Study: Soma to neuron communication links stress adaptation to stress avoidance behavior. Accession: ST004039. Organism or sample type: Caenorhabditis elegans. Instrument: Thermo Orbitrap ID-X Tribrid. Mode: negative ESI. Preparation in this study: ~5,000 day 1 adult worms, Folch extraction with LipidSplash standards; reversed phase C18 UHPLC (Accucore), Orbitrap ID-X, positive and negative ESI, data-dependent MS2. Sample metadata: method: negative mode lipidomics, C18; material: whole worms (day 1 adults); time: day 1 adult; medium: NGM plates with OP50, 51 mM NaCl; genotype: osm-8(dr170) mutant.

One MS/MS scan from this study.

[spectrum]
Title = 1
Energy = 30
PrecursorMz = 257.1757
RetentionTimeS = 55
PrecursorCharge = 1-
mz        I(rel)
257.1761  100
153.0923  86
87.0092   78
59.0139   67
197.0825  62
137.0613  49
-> Fragments: 153.0923 C9H13O2-, 87.0092 C3H3O3-. The ion is C14H25O4-.
